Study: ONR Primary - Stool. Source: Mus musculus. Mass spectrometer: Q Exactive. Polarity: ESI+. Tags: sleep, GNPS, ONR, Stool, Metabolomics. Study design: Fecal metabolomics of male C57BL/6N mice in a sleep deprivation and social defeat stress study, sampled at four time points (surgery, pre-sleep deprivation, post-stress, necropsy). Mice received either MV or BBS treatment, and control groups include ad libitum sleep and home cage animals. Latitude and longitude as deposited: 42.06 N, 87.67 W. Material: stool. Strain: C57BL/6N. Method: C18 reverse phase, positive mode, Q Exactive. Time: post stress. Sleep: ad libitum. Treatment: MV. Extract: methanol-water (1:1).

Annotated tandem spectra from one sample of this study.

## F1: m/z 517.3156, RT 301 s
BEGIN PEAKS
175.148 (100) <C13H19+>
187.148 (39) <C14H19+>
453.300 (34) <C29H41O4+ (CH2O2 + H2O lost)>
173.132 (33) <C13H17+>
145.101 (32) <C11H13+>
95.086 (29) <C7H11+>
121.101 (28) <C9H13+>
147.117 (26) <C11H15+>
111.080 (25)
407.293 (25) <C28H39O2+>
119.086 (24) <C9H11+>
409.311 (22)
215.144 (22) <C15H19O+>
425.305 (22)
393.128 (21)
107.086 (21) <C8H11+>
105.070 (21) <C8H9+>
159.117 (20) <C12H15+>
END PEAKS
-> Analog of ilexgeninA (CC1CCC2(C(=O)O)CCC3(C)C(=CCC4C5(C)CCC(O)C(C)(C(=O)O)C5CCC43C)C2C1(C)O); mass difference +13.9793, +O -H2. (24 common, 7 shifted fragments) So [M+H]+ of C30H44O7. The formula is firmer than the structure.

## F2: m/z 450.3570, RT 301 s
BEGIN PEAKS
397.309 (100) <C27H41O2+ (2 H2O + NH3 lost)>
109.101 (16) <C8H13+>
81.070 (16) <C6H9+>
415.320 (15) <C27H43O3+ (H2O + NH3 lost)>
145.101 (15) <C11H13+>
159.117 (14) <C12H15+>
173.133 (14) <C13H17+>
289.215 (13) <C19H29O2+>
133.101 (13) <C10H13+>
185.132 (12) <C14H17+>
95.085 (11) <C7H11+>
119.086 (9) <C9H11+>
171.118 (9) <C13H15+>
208.823 (8)
152.057 (8)
79.054 (8) <C6H7+>
83.061 (7)
183.117 (7) <C14H15+>
END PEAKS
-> The ion is C27H48NO4+. Class: Steroids and steroid derivatives. Confidence 0.98.
Candidates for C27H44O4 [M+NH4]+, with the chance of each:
  3beta,7alpha-Dihydroxy-5-cholestenoate, CC(CCCC(C)C1CCC2C3C(O)C=C4CC(O)CCC4(C)C3CCC12C)C(=O)O: 0.14
  Calcitetrol, C=C1C(=CC=C2CCCC3(C)C2CCC3C(C)CCC(O)C(C)(C)O)CC(O)CC1O: 0.12
  3beta,4beta-dihydroxycholest-5-en-26-oate, CC(CCCC(C)C1CCC2C3CC=C4C(O)C(O)CCC4(C)C3CCC12C)C(=O)O: 0.10
  CC(C)CC=CC(C)(O)C1CCC2C3C(O)CC4CC(=O)CCC4(C)C3CC(O)C21C: 0.09
  none of these: 0.55

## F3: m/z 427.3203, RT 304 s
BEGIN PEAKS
427.320 (100) <C28H43O3+ precursor>
161.132 (67) <C12H17+>
173.132 (53) <C13H17+>
95.085 (50) <C7H11+>
175.148 (46) <C13H19+>
409.310 (45) <C28H41O2+ (H2O lost)>
123.080 (44) <C8H11O+>
189.163 (39) <C14H21+>
121.101 (39) <C9H13+>
133.101 (37) <C10H13+>
159.117 (35) <C12H15+>
177.127 (34) <C12H17O+>
107.085 (34) <C8H11+>
119.085 (32) <C9H11+>
81.070 (28) <C6H9+>
187.148 (28) <C14H19+>
163.148 (27) <C12H19+>
147.117 (27) <C11H15+>
END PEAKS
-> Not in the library, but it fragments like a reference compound (CC1(C(=O)O)CCC2(C)CCC3(C)C(=C2C1)CC(=O)C1C2(C)CCC(=O)C(C)(C)C2CCC13C) offset by -42.0106 = -C2H2O. 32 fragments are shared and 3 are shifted. That gives C28H42O3 ([M+H]+). The link is tentative.

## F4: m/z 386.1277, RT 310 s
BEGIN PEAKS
386.128 (100) <C18H20N5O3S+ precursor>
229.108 (57) <C12H13N4O+>
231.123 (29) <C12H15N4O+>
230.116 (17) <C12H14N4O+•>
109.101 (9) <C8H13+>
95.086 (8) <C7H11+>
156.011 (7) <C6H6NO2S+>
108.044 (6) <C6H6NO+>
324.151 (5)
81.070 (5) <C6H9+>
145.102 (5) <C11H13+>
97.115 (5)
105.070 (5) <C8H9+>
216.111 (5)
196.899 (5)
106.065 (5) <C7H8N+>
75.041 (4)
87.964 (4)
END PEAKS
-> Likely formula C18H19N5O3S ([M+H]+, ion C18H20N5O3S+). Confidence 0.92.
Candidates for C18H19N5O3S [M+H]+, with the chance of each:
  Nc1ccc(S(=O)(=O)Nc2nc3ccccc3nc2N2CCOCC2)cc1: 0.16
  none of these: 0.84

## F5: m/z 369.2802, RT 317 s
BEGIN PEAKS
159.117 (100) <C12H15+>
161.132 (64) <C12H17+>
133.101 (61) <C10H13+>
81.070 (51) <C6H9+>
147.116 (50) <C11H15+>
115.075 (46) <C6H11O2+>
145.101 (46) <C11H13+>
213.164 (46) <C16H21+>
119.085 (42) <C9H11+>
135.117 (41) <C10H15+>
105.070 (40) <C8H9+>
107.085 (38) <C8H11+>
173.132 (38) <C13H17+>
95.085 (38) <C7H11+>
337.252 (37) <C24H33O+ (CH4O lost)>
185.132 (34) <C14H17+>
199.147 (33) <C15H19+>
109.101 (30) <C8H13+>
END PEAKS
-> The ion is C25H37O2+. Class: Steroids and steroid derivatives. Confidence 1.00.

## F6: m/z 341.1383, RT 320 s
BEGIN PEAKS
165.018 (100) <C8H5O4+>
183.029 (87) <C8H7O5+>
285.076 (74) <C16H13O5+ (C4H8 lost)>
341.139 (54) <C20H21O5+ precursor>
322.260 (38)
107.085 (7)
147.045 (6) <C9H7O2+>
191.034 (6) <C10H7O4+>
93.070 (6)
300.789 (6)
283.991 (5)
109.101 (5)
159.117 (5)
107.049 (5) <C7H7O+>
95.085 (5)
223.910 (4)
284.022 (4)
244.233 (4)
END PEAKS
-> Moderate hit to 8-Prenylnaringenin, CC(C)=CCc1c(O)cc(O)c2c1OC(c1ccc(O)cc1)CC2=O; C20H20O5 as [M+H]+. The formula is firmer than the structure.

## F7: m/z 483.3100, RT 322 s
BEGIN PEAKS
159.117 (100) <C12H15+>
185.132 (65) <C14H17+>
119.086 (47) <C9H11+>
187.148 (41) <C14H19+>
161.132 (38) <C12H17+>
175.148 (37) <C13H19+>
173.132 (34) <C13H17+>
95.086 (31) <C7H11+>
157.101 (30) <C12H13+>
189.127 (27) <C13H17O+>
81.070 (25)
171.117 (25) <C13H15+>
121.101 (24) <C9H13+>
203.143 (23)
437.304 (23) <C29H41O3+ (CH2O2 lost)>
147.116 (23) <C11H15+>
231.139 (22)
107.086 (21)
END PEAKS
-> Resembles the [M+H-H2O]+ spectrum of Arjungenin (CC1(C)CCC2(C(=O)O)CCC3(C)C(=CCC4C5(C)CC(O)C(O)C(C)(CO)C5CCC43C)C2C1O, m/z 487.3418); the precursor differs by -H4. (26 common, 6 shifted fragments) Ion formula C30H43O5+. The link is tentative.

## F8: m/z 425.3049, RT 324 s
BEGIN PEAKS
175.148 (100) <C13H19+>
95.086 (66) <C7H11+>
189.164 (58) <C14H21+>
425.303 (49) <C28H41O3+ precursor>
161.133 (43) <C12H17+>
107.085 (39) <C8H11+>
109.101 (38) <C8H13+>
173.133 (37) <C13H17+>
163.148 (37) <C12H19+>
81.070 (36) <C6H9+>
121.101 (34) <C9H13+>
119.085 (33) <C9H11+>
159.117 (32) <C12H15+>
133.101 (32) <C10H13+>
135.117 (32) <C10H15+>
149.133 (31) <C11H17+>
147.117 (31) <C11H15+>
187.148 (27) <C14H19+>
END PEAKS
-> Level 3: related to the [M+H]+ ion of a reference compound, CC(=CCCC(C)C1CCC2(C)C3=CCC4C(C)(C)C(=O)CCC4(C)C3CCC12C)C(=O)O, with -C2H6 (-30.0470 Da). (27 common, 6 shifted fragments) That gives C28H40O3 ([M+H]+). Treat the relationship as a lead only.

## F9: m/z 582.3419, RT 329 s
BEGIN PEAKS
146.060 (100) <C9H8NO+>
192.065 (91) <C10H10NO3+>
174.055 (53) <C10H8NO2+>
343.941 (4)
380.352 (3)
END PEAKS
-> Likely formula C34H47NO7 ([M+H]+, ion C34H48NO7+). Class: Steroids and steroid derivatives. Confidence 0.95.
Candidates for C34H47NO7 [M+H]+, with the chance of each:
  CC(CCC(=O)O)C1CCC2C3C(O)CC4CC(OC(=O)CC5C(=O)Nc6ccccc65)CCC4(C)C3CC(O)C12C (in silico): 0.17
  none of these: 0.83

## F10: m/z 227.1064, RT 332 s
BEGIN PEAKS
227.107 (100) <C15H15O2+ precursor>
117.070 (43) <C9H9+>
91.054 (27) <C7H7+>
149.060 (25) <C9H9O2+ (C6H6 lost)>
121.064 (18) <C8H9O+>
212.083 (10) <C14H12O2+•>
171.117 (9) <C13H15+ (C2O2 lost)>
143.086 (7) <C11H11+ (C4H4O2 lost)>
95.086 (6) <C7H11+>
131.085 (6) <C10H11+ (C5H4O2 lost)>
123.044 (6) <C7H7O2+>
107.085 (6) <C8H11+>
169.960 (6)
103.054 (6) <C8H7+>
97.065 (5) <C6H9O+>
84.960 (5)
105.069 (5) <C8H9+>
195.082 (5)
END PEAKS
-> The ion is C15H15O2+. Confidence 1.00.

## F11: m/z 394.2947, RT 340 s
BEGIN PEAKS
394.295 (100) <C23H40NO4+ precursor>
85.028 (82) <C4H5O2+>
96.044 (44) <C5H6NO+>
60.081 (18) <C3H10N+>
81.070 (18) <C6H9+>
93.070 (17) <C7H9+>
95.086 (16) <C7H11+>
121.102 (13) <C9H13+>
67.055 (12) <C5H7+>
119.086 (10) <C9H11+>
144.102 (6) <C7H14NO2+>
107.086 (6) <C8H11+>
135.117 (6) <C10H15+>
79.055 (5) <C6H7+>
105.070 (4) <C8H9+>
69.070 (4) <C5H9+>
109.102 (4) <C8H13+>
133.102 (4) <C10H13+>
END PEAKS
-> The ion is C23H40NO4+. Confidence 1.00.

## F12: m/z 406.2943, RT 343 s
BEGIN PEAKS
126.055 (100) <C6H8NO2+>
108.044 (60) <C6H6NO+>
406.295 (51) <C24H40NO4+ precursor>
95.086 (7) <C7H11+>
81.070 (6) <C6H9+>
67.055 (5) <C5H7+>
134.053 (4)
207.224 (4)
173.132 (3)
119.085 (3)
END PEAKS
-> Likely formula C24H39NO4 ([M+H]+, ion C24H40NO4+). Confidence 0.87.

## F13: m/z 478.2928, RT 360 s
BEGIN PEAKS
104.107 (100) <C5H14NO+>
337.273 (69) <C21H37O3+>
86.096 (52) <C5H12N+>
184.073 (42) <C5H15NO4P+>
125.000 (35) <C2H6O4P+>
181.026 (28) <C5H10O5P+>
62.060 (21) <C2H8NO+>
81.070 (19) <C6H9+>
95.085 (16) <C7H11+>
240.100 (7) <C8H19NO5P+>
306.280 (7) <C20H36NO+>
109.101 (7) <C8H13+>
67.054 (7) <C5H7+>
121.101 (7) <C9H13+>
159.117 (5) <C12H15+>
60.081 (5) <C3H10N+>
91.054 (4) <C7H7+>
69.070 (4) <C5H9+>
END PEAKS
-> The ion is C23H45NO7P+. Class: Glycerophospholipids. Confidence 1.00.

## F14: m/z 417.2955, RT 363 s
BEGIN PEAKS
145.061 (100) <C5H9N2O3+>
106.050 (36) <C3H8NO3+>
116.034 (19) <C4H6NO3+>
237.221 (18) <C16H29O+>
119.085 (18) <C9H11+>
399.285 (14) <C21H39N2O5+ (H2O lost)>
312.253 (13) <C18H34NO3+>
120.089 (10)
381.273 (10) <C21H37N2O4+ (2 H2O lost)>
60.045 (9) <C2H6NO+>
163.071 (6) <C5H11N2O4+>
284.259 (6) <C17H34NO2+>
266.247 (6) <C17H32NO+>
69.070 (4) <C5H9+>
95.085 (4) <C7H11+>
END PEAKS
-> Likely formula C21H40N2O6 ([M+H]+, ion C21H41N2O6+). Confidence 0.98.
Candidates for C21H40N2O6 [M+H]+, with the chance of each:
  CCCCCCCCCCCCCC(O)CC(=O)NCC(=O)NC(CO)C(=O)O (in silico): 0.15
  CC(C)CCCCCCCCCCC(O)CC(=O)NCC(=O)NC(CO)C(=O)O (in silico): 0.06
  none of these: 0.79

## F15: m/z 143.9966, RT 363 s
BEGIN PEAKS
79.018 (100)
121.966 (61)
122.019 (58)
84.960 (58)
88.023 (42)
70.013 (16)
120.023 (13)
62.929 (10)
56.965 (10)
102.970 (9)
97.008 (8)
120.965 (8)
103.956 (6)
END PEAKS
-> Unassigned.

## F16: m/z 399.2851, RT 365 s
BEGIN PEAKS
145.061 (100) <C5H9N2O3+>
116.034 (20) <C4H6NO3+>
381.275 (10) <C21H37N2O4+ (H2O lost)>
399.283 (6) <C21H39N2O5+ precursor>
81.070 (6) <C6H9+>
135.117 (6) <C10H15+>
187.071 (5) <C7H11N2O4+>
95.085 (5) <C7H11+>
83.086 (4)
97.101 (4)
109.101 (4)
147.117 (3)
END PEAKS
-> The ion is C21H39N2O5+. Class: Carboxylic acids and derivatives. Confidence 0.92.

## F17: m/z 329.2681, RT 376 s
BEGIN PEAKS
279.231 (100) <C18H31O2+ (CH6O2 lost)>
95.085 (88) <C7H11+>
81.070 (86) <C6H9+>
109.101 (58) <C8H13+>
261.221 (50) <C18H29O+ (CH8O3 lost)>
67.055 (47) <C5H7+>
123.117 (44) <C9H15+>
121.101 (36) <C9H13+>
135.117 (26) <C10H15+>
69.070 (15) <C5H9+>
107.085 (13) <C8H11+>
161.133 (12) <C12H17+>
149.132 (12) <C11H17+>
83.085 (12) <C6H11+>
147.117 (11) <C11H15+>
93.070 (11) <C7H9+>
97.101 (11) <C7H13+>
105.070 (10) <C8H9+>
END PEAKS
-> Likely formula C19H36O4 ([M+H]+, ion C19H37O4+). Confidence 0.85.

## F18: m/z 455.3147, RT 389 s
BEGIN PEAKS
149.096 (100) <C10H13O+>
95.086 (40) <C7H11+>
409.311 (33) <C28H41O2+ (CH2O2 lost)>
83.049 (31) <C5H7O+>
187.148 (31) <C14H19+>
161.133 (30) <C12H17+>
185.133 (29) <C14H17+>
173.132 (27) <C13H17+>
119.085 (26) <C9H11+>
55.055 (25) <C4H7+>
121.101 (25) <C9H13+>
109.102 (24) <C8H13+>
147.117 (23) <C11H15+>
145.102 (22)
133.102 (22) <C10H13+>
437.306 (22) <C29H41O3+ (H2O lost)>
81.070 (22) <C6H9+>
175.149 (21) <C13H19+>
END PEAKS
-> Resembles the [M+H]+ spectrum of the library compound (CC1(C(=O)O)CCC2(C)CCC3(C)C(=C2C1)CC(=O)C1C2(C)CCC(=O)C(C)(C)C2CCC13C, m/z 469.3312); the precursor differs by -CH2. 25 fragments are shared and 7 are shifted. That gives C29H42O4 ([M+H]+). Treat the relationship as a lead only.

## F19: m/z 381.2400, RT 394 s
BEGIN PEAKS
169.026 (100) <C9H6NaO2+>
113.000 (74)
264.268 (13)
69.070 (12) <C5H9+>
83.086 (11) <C6H11+>
97.101 (9) <C7H13+>
57.070 (9) <C4H9+>
81.070 (9) <C6H9+>
57.034 (8) <C3H5O+>
95.085 (8) <C7H11+>
107.086 (7) <C8H11+>
55.055 (7) <C4H7+>
116.105 (6)
67.054 (6) <C5H7+>
52.991 (5)
END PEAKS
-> The ion is C23H34NaO3+. Another ion of the same compound would help confirm this. Confidence 0.94.

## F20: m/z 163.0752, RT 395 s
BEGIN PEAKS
105.033 (100) <C7H5O+ (C3H6O lost)>
113.964 (53)
163.075 (22) <C10H11O2+ precursor>
131.974 (22)
100.024 (18)
72.937 (16)
107.085 (15) <C8H11+ (C2O2 lost)>
121.101 (9)
93.070 (8) <C7H9+ (C3H2O2 lost)>
90.948 (8)
81.070 (6) <C6H9+ (C4H2O2 lost)>
139.982 (6)
118.035 (3)
END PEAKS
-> The ion is C10H11O2+. Confidence 0.92.
Candidates, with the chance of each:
  Benzoylacetone, CC(=O)CC(=O)c1ccccc1 as [M+H]+: 0.30
  Allyl benzoate, C=CCOC(=O)c1ccccc1 as [M+H]+: 0.06
  2-hydroxypropyl benzoate, CC(O)COC(=O)c1ccccc1 as [M+H-H2O]+: 0.05
  3-hydroxypropyl benzoate, O=C(OCCCO)c1ccccc1 as [M+H-H2O]+: 0.03
  none of these: 0.56

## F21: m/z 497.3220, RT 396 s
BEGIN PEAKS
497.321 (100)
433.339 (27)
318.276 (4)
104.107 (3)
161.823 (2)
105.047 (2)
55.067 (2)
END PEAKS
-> Not annotated.

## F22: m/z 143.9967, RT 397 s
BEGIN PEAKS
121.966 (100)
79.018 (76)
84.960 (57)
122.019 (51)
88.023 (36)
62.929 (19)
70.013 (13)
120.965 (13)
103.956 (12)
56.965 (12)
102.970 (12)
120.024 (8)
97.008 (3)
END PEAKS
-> No confident match or formula.

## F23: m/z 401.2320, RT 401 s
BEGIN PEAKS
85.029 (100) <C4H5O2+>
197.080 (26) <C10H13O4+>
60.081 (10)
283.263 (7)
401.232 (7) <C24H33O5+ precursor>
95.086 (6) <C7H11+>
109.101 (6) <C8H13+>
81.070 (6) <C6H9+>
341.270 (6)
END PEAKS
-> The ion is C24H33O5+. Another ion of the same compound would help confirm this. Confidence 0.92.

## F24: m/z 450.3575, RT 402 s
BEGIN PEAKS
85.028 (100) <C4H5O2+>
450.356 (72) <C27H48NO4+ precursor>
95.086 (31) <C7H11+>
81.070 (27) <C6H9+>
60.081 (12) <C3H10N+>
109.101 (11) <C8H13+>
67.055 (11) <C5H7+>
135.117 (7) <C10H15+>
247.117 (6)
226.813 (6)
356.711 (6)
429.965 (6)
144.102 (6) <C7H14NO2+>
387.015 (5)
92.883 (5)
126.984 (5)
END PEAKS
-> The ion is C27H48NO4+. Class: Fatty Acyls. Confidence 1.00.

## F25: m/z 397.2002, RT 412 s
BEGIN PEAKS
119.086 (100) <C9H11+>
255.211 (20)
135.080 (10) <C9H11O+>
107.085 (6) <C8H11+>
113.000 (5)
159.117 (4) <C12H15+>
95.086 (4) <C7H11+>
69.070 (4)
161.132 (4)
120.089 (3)
71.086 (3)
123.116 (3)
121.101 (3)
END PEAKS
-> The ion is C24H29O5+. Confidence 0.96.
Candidates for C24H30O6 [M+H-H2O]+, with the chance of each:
  Dimethyldibenzylidene sorbitol, Cc1ccc(C2OC3COC(c4ccc(C)c(C)c4)OC3C(C(O)CO)O2)cc1C: 0.21
  Cc1ccc(C)c(C2OC3COC(c4cc(C)ccc4C)OC3C(C(O)CO)O2)c1: 0.07
  none of these: 0.72

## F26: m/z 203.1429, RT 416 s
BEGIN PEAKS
147.117 (100) <C11H15+ (C3H4O lost)>
133.101 (92) <C10H13+ (C4H6O lost)>
203.143 (89) <C14H19O+ precursor>
105.070 (81) <C8H9+ (C6H10O lost)>
119.086 (75) <C9H11+ (C5H8O lost)>
185.132 (74) <C14H17+ (H2O lost)>
95.086 (72) <C7H11+>
175.148 (72) <C13H19+ (CO lost)>
143.086 (56) <C11H11+ (C3H8O lost)>
159.117 (53) <C12H15+ (C2H4O lost)>
81.070 (49) <C6H9+>
107.086 (45) <C8H11+ (C6H8O lost)>
157.101 (35) <C12H13+ (C2H6O lost)>
111.968 (33)
161.133 (31) <C12H17+ (C2H2O lost)>
109.101 (28) <C8H13+ (C6H6O lost)>
93.070 (23) <C7H9+>
121.101 (23) <C9H13+ (C5H6O lost)>
END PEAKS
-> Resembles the [M+H-H2O]+ spectrum of 3-(2-methylpropyl)-3a,4,5,6-tetrahydro-2-benzofuran-1(3h)-one (CC(C)CC1OC(=O)C2=CCCCC21, m/z 177.1274); the precursor differs by +C2H2. 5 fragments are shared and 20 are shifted. Ion formula C14H19O+. Probably C2H2 more (two carbons and a double bond); the site is not known. The formula is firmer than the structure.

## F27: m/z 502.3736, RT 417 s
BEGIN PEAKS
89.060 (100)
133.086 (55)
121.065 (52) <C8H9O+>
71.086 (40) <C5H11+>
165.091 (34) <C10H13O2+>
291.232 (33)
359.207 (31) <C18H31O7+>
85.101 (18) <C6H13+>
57.070 (17) <C4H9+>
177.112 (17)
247.206 (17) <C17H27O+>
147.081 (8) <C10H11O+>
209.118 (7) <C12H17O3+>
485.350 (6)
193.102 (4)
160.013 (4)
166.046 (4)
73.880 (3)
END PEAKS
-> The ion is C27H52NO7+. Class: Benzene and substituted derivatives. Confidence 1.00.

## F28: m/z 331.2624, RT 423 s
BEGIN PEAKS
331.263 (100) <C22H35O2+ precursor>
203.179 (54) <C15H23+>
313.251 (47) <C22H33O+ (H2O lost)>
295.241 (31) <C22H31+ (2 H2O lost)>
243.211 (14) <C18H27+ (C4H8O2 lost)>
187.148 (14) <C14H19+>
121.101 (14) <C9H13+>
95.086 (12) <C7H11+>
107.086 (11) <C8H11+>
91.054 (11) <C7H7+>
81.070 (10) <C6H9+>
175.147 (10)
161.132 (10) <C12H17+>
189.163 (10) <C14H21+>
199.148 (9) <C15H19+>
109.101 (9) <C8H13+>
133.101 (9) <C10H13+>
135.117 (7) <C10H15+>
END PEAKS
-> The ion is C22H35O2+. Confidence 0.99.

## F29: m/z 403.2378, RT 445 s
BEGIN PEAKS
228.138 (100) <C15H18NO+>
188.107 (99) <C12H14NO+>
403.238 (83) <C26H31N2O2+ precursor>
202.122 (60) <C13H16NO+>
373.192 (46) <C24H25N2O2+ (C2H6 lost)>
213.115 (38) <C14H15NO+•>
216.139 (27) <C14H18NO+>
388.212 (22)
174.091 (14) <C11H12NO+>
176.106 (8) <C11H14NO+>
187.098 (8)
173.083 (8)
342.798 (7)
319.653 (6)
198.090 (6) <C13H12NO+>
END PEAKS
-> Tentative composition C26H31N2O2+. Confidence 0.88.
